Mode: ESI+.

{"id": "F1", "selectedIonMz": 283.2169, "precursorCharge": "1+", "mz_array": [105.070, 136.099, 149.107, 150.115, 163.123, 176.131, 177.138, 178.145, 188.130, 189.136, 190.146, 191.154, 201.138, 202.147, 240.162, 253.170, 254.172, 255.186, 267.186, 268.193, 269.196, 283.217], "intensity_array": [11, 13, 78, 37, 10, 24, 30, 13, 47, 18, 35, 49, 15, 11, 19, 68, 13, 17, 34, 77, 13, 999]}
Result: Ion formula C19H27N2+; adduct and structure open. Elutes at 437 s.
Peak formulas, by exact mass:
  283.217 C19H27N2+ (precursor)
  268.193 C18H24N2+•
  267.186 C18H23N2+ loss of CH4
  255.186 C17H23N2+ loss of C2H4
  253.170 C17H21N2+ loss of C2H6
  240.162 C16H20N2+•
  202.147 C13H18N2+•
  201.138 C13H17N2+ loss of C6H10
  191.154 C12H19N2+ loss of C7H8
  190.146 C12H18N2+•
  188.130 C12H16N2+•
  178.145 C11H18N2+•
  177.138 C11H17N2+
  176.131 C11H16N2+•
  163.123 C10H15N2+
  150.115 C9H14N2+•
  149.107 C9H13N2+
  136.099 C8H12N2+•
  105.070 C8H9+

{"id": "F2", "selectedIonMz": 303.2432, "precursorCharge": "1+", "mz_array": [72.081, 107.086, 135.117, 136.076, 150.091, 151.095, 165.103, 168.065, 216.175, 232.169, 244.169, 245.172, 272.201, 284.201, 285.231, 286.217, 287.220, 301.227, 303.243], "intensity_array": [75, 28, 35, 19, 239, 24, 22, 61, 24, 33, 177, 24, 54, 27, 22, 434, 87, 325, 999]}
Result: Ion C19H31N2O+, likely [M+H]+ of C19H30N2O; structure open. Elutes at 408 s.
Peak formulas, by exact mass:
  303.243 C19H31N2O+ (precursor)
  286.217 C19H28NO+ loss of NH3
  285.231 C19H29N2+ loss of H2O
  272.201 C18H26NO+ loss of CH5N
  244.169 C16H22NO+ loss of C3H9N
  232.169 C15H22NO+ loss of C4H9N
  216.175 C15H22N+ loss of C4H9NO
  165.103 C9H13N2O+
  150.091 C9H12NO+
  136.076 C8H10NO+
  135.117 C10H15+
  107.086 C8H11+
  72.081 C4H10N+

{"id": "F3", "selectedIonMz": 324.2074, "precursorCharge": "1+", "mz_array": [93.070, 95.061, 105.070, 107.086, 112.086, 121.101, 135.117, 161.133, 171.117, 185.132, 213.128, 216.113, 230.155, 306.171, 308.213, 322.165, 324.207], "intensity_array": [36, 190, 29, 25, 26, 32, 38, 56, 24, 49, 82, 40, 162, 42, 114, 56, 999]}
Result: Ion formula C20H26N3O+; adduct and structure open. Elutes at 427 s.
Peak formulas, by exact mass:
  324.207 C20H26N3O+ (precursor)
  230.155 C15H20NO+ loss of C5H6N2
  216.113 C12H14N3O+
  213.128 C15H17O+
  185.132 C14H17+
  171.117 C13H15+
  161.133 C12H17+
  135.117 C10H15+
  121.101 C9H13+
  112.086 C5H10N3+
  107.086 C8H11+
  105.070 C8H9+
  95.061 C5H7N2+
  93.070 C7H9+

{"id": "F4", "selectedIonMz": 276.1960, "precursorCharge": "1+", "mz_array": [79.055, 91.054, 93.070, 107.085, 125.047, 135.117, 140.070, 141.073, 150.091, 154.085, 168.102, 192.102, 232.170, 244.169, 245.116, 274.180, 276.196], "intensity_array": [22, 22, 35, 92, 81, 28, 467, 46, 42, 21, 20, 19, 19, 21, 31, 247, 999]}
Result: Ion C17H26NO2+, likely [M+H]+ of C17H25NO2; structure open. Elutes at 437 s.
Peak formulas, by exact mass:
  276.196 C17H26NO2+ (precursor)
  244.169 C16H22NO+ loss of CH4O
  232.170 C15H22NO+ loss of C2H4O
  192.102 C11H14NO2+ loss of C6H12
  168.102 C9H14NO2+
  154.085 C8H12NO2+
  150.091 C9H12NO+
  140.070 C7H10NO2+
  135.117 C10H15+
  125.047 C6H7NO2+•
  107.085 C8H11+
  93.070 C7H9+
  91.054 C7H7+
  79.055 C6H7+

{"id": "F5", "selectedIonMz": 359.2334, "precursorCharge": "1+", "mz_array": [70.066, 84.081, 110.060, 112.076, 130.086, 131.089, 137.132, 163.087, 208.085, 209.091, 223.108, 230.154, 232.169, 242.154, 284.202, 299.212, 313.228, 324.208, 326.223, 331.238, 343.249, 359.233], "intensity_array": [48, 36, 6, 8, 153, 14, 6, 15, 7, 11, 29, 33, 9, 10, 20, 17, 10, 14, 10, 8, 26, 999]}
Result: Ion C21H31N2O3+, likely [M+H]+ of C21H30N2O3; structure open. Elutes at 420 s.
Peak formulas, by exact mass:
  359.233 C21H31N2O3+ (precursor)
  331.238 C20H31N2O2+ loss of CO
  313.228 C20H29N2O+ loss of CH2O2
  299.212 C19H27N2O+ loss of C2H4O2
  284.202 C19H26NO+ loss of C2H5NO2
  242.154 C16H20NO+
  232.169 C15H22NO+
  230.154 C15H20NO+
  223.108 C11H15N2O3+
  209.091 C10H13N2O3+
  163.087 C9H11N2O+
  137.132 C10H17+
  130.086 C6H12NO2+
  112.076 C6H10NO+
  110.060 C6H8NO+
  84.081 C5H10N+
  70.066 C4H8N+

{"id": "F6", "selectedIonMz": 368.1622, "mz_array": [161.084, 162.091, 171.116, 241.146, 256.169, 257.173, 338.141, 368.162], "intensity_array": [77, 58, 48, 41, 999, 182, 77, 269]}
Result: No confident match or formula. Elutes at 408 s.

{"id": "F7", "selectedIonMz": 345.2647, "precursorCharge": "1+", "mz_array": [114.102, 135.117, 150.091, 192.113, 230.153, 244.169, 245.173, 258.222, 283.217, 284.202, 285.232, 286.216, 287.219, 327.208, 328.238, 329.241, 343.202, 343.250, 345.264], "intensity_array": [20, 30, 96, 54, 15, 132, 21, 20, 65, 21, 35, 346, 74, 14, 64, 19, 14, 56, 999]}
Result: Ion C20H33N4O+, likely [M+H]+ of C20H32N4O; structure open. Elutes at 448 s.
Peak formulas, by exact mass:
  345.264 C20H33N4O+ (precursor)
  328.238 C20H30N3O+ loss of NH3
  286.216 C19H28NO+ loss of CH5N3
  285.232 C19H29N2+ loss of CH4N2O
  283.217 C19H27N2+ loss of CH6N2O
  258.222 C18H28N+ loss of C2H5N3O
  244.169 C16H22NO+
  230.153 C15H20NO+
  192.113 C10H14N3O+
  150.091 C9H12NO+
  135.117 C10H15+
  114.102 C5H12N3+

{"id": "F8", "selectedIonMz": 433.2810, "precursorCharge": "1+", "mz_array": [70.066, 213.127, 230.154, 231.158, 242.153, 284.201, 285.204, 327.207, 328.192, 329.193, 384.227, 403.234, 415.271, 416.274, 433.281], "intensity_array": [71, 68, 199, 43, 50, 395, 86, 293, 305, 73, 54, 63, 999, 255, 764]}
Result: Ion C23H37N4O4+, likely [M+H]+ of C23H36N4O4; structure open. Elutes at 400 s.
Ranked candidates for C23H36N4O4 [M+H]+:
  CNCC1C=CN(C(=N)NC)CC12C1CCC(C)C23CC(O)(COC)C(C(=O)O)=C3C1 (42%)
  CNCCNC(=N)N1C=CCC2(C1)C1CCC(C)C23CC(O)(COC)C(C(=O)O)=C3C1 (5%)
  other (53%)
Peak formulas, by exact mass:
  433.281 C23H37N4O4+ (precursor)
  415.271 C23H35N4O3+ loss of H2O
  403.234 C21H31N4O4+ loss of C2H6
  384.227 C22H30N3O3+ loss of CH7NO
  328.192 C20H26NO3+
  327.207 C20H27N2O2+
  284.201 C19H26NO+
  230.154 C15H20NO+
  213.127 C15H17O+
  70.066 C4H8N+

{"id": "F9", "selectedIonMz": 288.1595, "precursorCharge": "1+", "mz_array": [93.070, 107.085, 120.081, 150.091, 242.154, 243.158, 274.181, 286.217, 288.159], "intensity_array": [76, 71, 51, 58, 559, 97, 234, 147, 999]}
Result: Ion formula C17H22NO3+; adduct and structure open. Elutes at 434 s.
Peak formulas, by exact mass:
  288.159 C17H22NO3+ (precursor)
  242.154 C16H20NO+ loss of CH2O2
  150.091 C9H12NO+
  120.081 C8H10N+
  107.085 C8H11+
  93.070 C7H9+

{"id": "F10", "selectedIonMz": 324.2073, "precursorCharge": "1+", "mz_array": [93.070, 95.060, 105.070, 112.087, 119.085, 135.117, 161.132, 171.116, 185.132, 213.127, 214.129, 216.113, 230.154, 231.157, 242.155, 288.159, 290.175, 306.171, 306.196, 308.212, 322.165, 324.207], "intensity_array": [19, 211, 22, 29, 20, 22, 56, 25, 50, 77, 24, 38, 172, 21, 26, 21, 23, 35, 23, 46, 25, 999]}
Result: Ion formula C20H26N3O+; adduct and structure open. Elutes at 428 s.
Peak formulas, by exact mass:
  324.207 C20H26N3O+ (precursor)
  306.196 C20H24N3+ loss of H2O
  230.154 C15H20NO+ loss of C5H6N2
  216.113 C12H14N3O+
  213.127 C15H17O+
  185.132 C14H17+
  171.116 C13H15+
  161.132 C12H17+
  135.117 C10H15+
  119.085 C9H11+
  112.087 C5H10N3+
  105.070 C8H9+
  95.060 C5H7N2+
  93.070 C7H9+

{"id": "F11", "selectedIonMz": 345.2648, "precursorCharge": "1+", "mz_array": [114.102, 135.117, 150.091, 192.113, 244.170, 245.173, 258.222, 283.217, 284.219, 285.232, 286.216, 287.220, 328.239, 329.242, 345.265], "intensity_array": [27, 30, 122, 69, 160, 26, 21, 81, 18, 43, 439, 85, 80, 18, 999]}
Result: Best ion formula, uncertain: C20H33N4O+. Elutes at 449 s.
Peak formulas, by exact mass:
  345.265 C20H33N4O+ (precursor)
  328.239 C20H30N3O+ loss of NH3
  286.216 C19H28NO+ loss of CH5N3
  285.232 C19H29N2+ loss of CH4N2O
  283.217 C19H27N2+ loss of CH6N2O
  258.222 C18H28N+ loss of C2H5N3O
  244.170 C16H22NO+
  192.113 C10H14N3O+
  150.091 C9H12NO+
  135.117 C10H15+
  114.102 C5H12N3+

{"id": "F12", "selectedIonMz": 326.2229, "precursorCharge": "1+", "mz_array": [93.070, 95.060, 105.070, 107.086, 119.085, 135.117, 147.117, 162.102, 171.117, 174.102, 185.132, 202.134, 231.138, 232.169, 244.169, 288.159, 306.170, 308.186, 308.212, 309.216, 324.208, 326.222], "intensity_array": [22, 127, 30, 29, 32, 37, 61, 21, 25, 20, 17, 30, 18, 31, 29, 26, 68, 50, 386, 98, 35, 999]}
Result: Best ion formula, uncertain: C20H28N3O+. Elutes at 415 s.
Peak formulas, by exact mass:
  326.222 C20H28N3O+ (precursor)
  308.212 C20H26N3+ loss of H2O
  244.169 C16H22NO+ loss of C4H6N2
  232.169 C15H22NO+ loss of C5H6N2
  202.134 C12H16N3+
  185.132 C14H17+
  174.102 C10H12N3+
  171.117 C13H15+
  162.102 C9H12N3+
  147.117 C11H15+
  135.117 C10H15+
  119.085 C9H11+
  107.086 C8H11+
  105.070 C8H9+
  95.060 C5H7N2+
  93.070 C7H9+

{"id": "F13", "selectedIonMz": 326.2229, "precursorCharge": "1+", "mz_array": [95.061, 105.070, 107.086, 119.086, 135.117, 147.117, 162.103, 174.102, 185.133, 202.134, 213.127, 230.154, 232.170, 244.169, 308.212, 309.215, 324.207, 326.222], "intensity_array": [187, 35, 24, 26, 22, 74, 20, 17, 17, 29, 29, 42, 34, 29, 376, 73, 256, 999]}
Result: Best ion formula, uncertain: C20H28N3O+. Elutes at 410 s.
Peak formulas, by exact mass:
  326.222 C20H28N3O+ (precursor)
  308.212 C20H26N3+ loss of H2O
  244.169 C16H22NO+ loss of C4H6N2
  232.170 C15H22NO+ loss of C5H6N2
  230.154 C15H20NO+ loss of C5H8N2
  213.127 C15H17O+
  202.134 C12H16N3+
  185.133 C14H17+
  174.102 C10H12N3+
  162.103 C9H12N3+
  147.117 C11H15+
  135.117 C10H15+
  119.086 C9H11+
  107.086 C8H11+
  105.070 C8H9+
  95.061 C5H7N2+

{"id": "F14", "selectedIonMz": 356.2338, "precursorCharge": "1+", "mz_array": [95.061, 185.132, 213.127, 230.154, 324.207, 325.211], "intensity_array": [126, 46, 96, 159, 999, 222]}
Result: Ion C21H30N3O2+, likely [M+H]+ of C21H29N3O2; structure open. Elutes at 426 s.
Peak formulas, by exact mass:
  324.207 C20H26N3O+ loss of CH4O
  230.154 C15H20NO+
  213.127 C15H17O+
  185.132 C14H17+
  95.061 C5H7N2+

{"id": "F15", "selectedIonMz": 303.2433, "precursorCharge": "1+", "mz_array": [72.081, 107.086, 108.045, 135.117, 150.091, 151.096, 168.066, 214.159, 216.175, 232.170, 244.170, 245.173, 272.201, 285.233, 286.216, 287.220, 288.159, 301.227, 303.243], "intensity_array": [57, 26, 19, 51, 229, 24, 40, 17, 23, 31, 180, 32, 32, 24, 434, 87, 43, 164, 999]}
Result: Ion C19H31N2O+, likely [M+H]+ of C19H30N2O; structure open. Elutes at 412 s.
Peak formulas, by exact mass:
  303.243 C19H31N2O+ (precursor)
  286.216 C19H28NO+ loss of NH3
  285.233 C19H29N2+ loss of H2O
  272.201 C18H26NO+ loss of CH5N
  244.170 C16H22NO+ loss of C3H9N
  232.170 C15H22NO+ loss of C4H9N
  216.175 C15H22N+ loss of C4H9NO
  214.159 C15H20N+ loss of C4H11NO
  150.091 C9H12NO+
  135.117 C10H15+
  108.045 C6H6NO+
  107.086 C8H11+
  72.081 C4H10N+

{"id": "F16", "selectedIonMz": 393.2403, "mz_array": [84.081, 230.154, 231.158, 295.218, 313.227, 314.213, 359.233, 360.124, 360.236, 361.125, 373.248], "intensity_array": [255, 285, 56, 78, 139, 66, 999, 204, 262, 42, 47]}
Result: Not annotated. Elutes at 412 s.

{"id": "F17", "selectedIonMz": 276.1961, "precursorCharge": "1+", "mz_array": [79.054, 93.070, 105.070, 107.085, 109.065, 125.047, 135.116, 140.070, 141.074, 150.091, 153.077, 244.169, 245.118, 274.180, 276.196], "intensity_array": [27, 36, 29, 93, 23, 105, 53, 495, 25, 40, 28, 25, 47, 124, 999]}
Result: Ion C17H26NO2+, likely [M+H]+ of C17H25NO2; structure open. Elutes at 439 s.
Peak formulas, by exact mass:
  276.196 C17H26NO2+ (precursor)
  244.169 C16H22NO+ loss of CH4O
  150.091 C9H12NO+
  140.070 C7H10NO2+
  135.116 C10H15+
  125.047 C6H7NO2+•
  109.065 C7H9O+
  107.085 C8H11+
  105.070 C8H9+
  93.070 C7H9+
  79.054 C6H7+

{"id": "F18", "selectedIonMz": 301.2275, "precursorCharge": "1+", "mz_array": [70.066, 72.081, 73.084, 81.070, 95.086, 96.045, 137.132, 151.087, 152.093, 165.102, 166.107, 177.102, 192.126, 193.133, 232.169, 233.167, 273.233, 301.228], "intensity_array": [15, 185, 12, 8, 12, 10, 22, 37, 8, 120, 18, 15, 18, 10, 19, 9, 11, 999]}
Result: Ion formula C19H29N2O+; adduct and structure open. Elutes at 420 s.
Peak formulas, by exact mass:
  301.228 C19H29N2O+ (precursor)
  273.233 C18H29N2+ loss of CO
  232.169 C15H22NO+ loss of C4H7N
  193.133 C11H17N2O+
  177.102 C10H13N2O+
  165.102 C9H13N2O+
  151.087 C8H11N2O+
  137.132 C10H17+
  96.045 C5H6NO+
  95.086 C7H11+
  81.070 C6H9+
  72.081 C4H10N+
  70.066 C4H8N+

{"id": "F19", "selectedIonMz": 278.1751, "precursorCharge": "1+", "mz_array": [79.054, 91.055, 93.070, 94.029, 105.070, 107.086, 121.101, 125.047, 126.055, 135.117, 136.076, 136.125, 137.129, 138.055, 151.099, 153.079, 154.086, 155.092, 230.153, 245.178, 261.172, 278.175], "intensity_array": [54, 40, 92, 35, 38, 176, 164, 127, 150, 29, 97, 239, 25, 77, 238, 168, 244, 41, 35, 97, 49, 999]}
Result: Ion C16H24NO3+, likely [M+H]+ of C16H23NO3; structure open. Elutes at 420 s.
Peak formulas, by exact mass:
  278.175 C16H24NO3+ (precursor)
  261.172 C16H23NO2+•
  230.153 C15H20NO+ loss of CH4O2
  154.086 C8H12NO2+
  153.079 C8H11NO2+•
  151.099 C9H13NO+•
  138.055 C7H8NO2+
  136.076 C8H10NO+
  135.117 C10H15+
  126.055 C6H8NO2+
  125.047 C6H7NO2+•
  121.101 C9H13+
  107.086 C8H11+
  105.070 C8H9+
  94.029 C5H4NO+
  93.070 C7H9+
  91.055 C7H7+
  79.054 C6H7+

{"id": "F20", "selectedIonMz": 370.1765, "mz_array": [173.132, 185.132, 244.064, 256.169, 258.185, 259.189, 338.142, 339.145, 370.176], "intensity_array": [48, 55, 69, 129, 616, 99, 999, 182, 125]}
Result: No annotation. Elutes at 423 s.

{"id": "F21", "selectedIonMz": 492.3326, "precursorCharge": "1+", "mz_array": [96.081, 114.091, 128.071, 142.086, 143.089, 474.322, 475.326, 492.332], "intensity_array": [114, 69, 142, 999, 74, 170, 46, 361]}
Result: Best ion formula, uncertain: C28H46NO6+. Elutes at 439 s.
Peak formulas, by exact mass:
  492.332 C28H46NO6+ (precursor)
  474.322 C28H44NO5+ loss of H2O
  142.086 C7H12NO2+
  128.071 C6H10NO2+
  114.091 C6H12NO+
  96.081 C6H10N+

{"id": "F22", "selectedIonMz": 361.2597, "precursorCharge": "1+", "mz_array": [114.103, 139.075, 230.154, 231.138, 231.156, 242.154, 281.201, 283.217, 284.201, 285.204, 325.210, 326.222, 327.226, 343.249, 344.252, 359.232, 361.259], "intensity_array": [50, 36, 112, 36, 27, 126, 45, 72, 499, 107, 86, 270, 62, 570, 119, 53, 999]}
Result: Ion C20H33N4O2+, likely [M+H]+ of C20H32N4O2; structure open. Elutes at 411 s.
Ranked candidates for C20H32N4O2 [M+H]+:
  C=C1CCCC2(C)CC3(O)C(=C(C)C(=O)N3CCCCNC(=N)N)CC12 (in silico) (7%)
  CC1=CC2CC3(O)C(=CC(=O)N3CCCCNC(=N)N)C(C)(C)C2CC1 (in silico) (3%)
  other (90%)
Peak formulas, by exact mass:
  361.259 C20H33N4O2+ (precursor)
  343.249 C20H31N4O+ loss of H2O
  326.222 C20H28N3O+ loss of H2O + NH3
  284.201 C19H26NO+ loss of CH7N3O
  283.217 C19H27N2+ loss of CH6N2O2
  281.201 C19H25N2+ loss of CH8N2O2
  242.154 C16H20NO+
  231.138 C15H19O2+
  230.154 C15H20NO+
  139.075 C8H11O2+
  114.103 C5H12N3+

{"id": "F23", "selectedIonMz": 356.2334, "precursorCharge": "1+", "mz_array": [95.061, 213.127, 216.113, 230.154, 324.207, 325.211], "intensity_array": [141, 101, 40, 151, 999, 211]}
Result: Ion C21H30N3O2+, likely [M+H]+ of C21H29N3O2; structure open. Elutes at 427 s.
Peak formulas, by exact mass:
  324.207 C20H26N3O+ loss of CH4O
  230.154 C15H20NO+
  216.113 C12H14N3O+
  213.127 C15H17O+
  95.061 C5H7N2+

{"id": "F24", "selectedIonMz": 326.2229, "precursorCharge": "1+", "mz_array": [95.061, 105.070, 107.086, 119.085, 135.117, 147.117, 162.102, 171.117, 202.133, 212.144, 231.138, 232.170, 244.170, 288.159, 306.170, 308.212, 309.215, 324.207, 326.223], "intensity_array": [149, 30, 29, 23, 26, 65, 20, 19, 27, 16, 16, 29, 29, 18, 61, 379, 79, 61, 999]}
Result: Best ion formula, uncertain: C20H28N3O+. Elutes at 413 s.
Peak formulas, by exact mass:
  326.223 C20H28N3O+ (precursor)
  308.212 C20H26N3+ loss of H2O
  244.170 C16H22NO+ loss of C4H6N2
  232.170 C15H22NO+ loss of C5H6N2
  212.144 C15H18N+
  202.133 C12H16N3+
  171.117 C13H15+
  162.102 C9H12N3+
  147.117 C11H15+
  135.117 C10H15+
  119.085 C9H11+
  107.086 C8H11+
  105.070 C8H9+
  95.061 C5H7N2+

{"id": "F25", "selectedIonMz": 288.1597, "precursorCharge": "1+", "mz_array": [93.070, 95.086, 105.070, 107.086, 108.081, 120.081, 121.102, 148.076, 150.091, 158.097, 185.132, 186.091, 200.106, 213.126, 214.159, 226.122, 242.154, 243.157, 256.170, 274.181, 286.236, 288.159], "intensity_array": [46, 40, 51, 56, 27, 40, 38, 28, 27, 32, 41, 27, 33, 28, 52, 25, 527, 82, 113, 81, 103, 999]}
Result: Ion C17H22NO3+, likely [M+H]+ of C17H21NO3; structure open. Elutes at 436 s.
Peak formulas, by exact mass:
  288.159 C17H22NO3+ (precursor)
  242.154 C16H20NO+ loss of CH2O2
  226.122 C15H16NO+ loss of C2H6O2
  214.159 C15H20N+ loss of C2H2O3
  200.106 C13H14NO+ loss of C4H8O2
  186.091 C12H12NO+
  185.132 C14H17+
  158.097 C11H12N+
  150.091 C9H12NO+
  148.076 C9H10NO+
  121.102 C9H13+
  120.081 C8H10N+
  108.081 C7H10N+
  107.086 C8H11+
  105.070 C8H9+
  95.086 C7H11+
  93.070 C7H9+

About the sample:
Source: Verongula (sponge)
Study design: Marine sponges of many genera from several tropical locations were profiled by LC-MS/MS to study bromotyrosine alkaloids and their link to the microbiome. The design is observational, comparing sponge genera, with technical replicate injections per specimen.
This injection: extract: dichloromethane-methanol (1:1); method: C18 reversed phase, positive ESI, Bruker ImpactII Qq-TOF; material: frozen sponge tissue
Project: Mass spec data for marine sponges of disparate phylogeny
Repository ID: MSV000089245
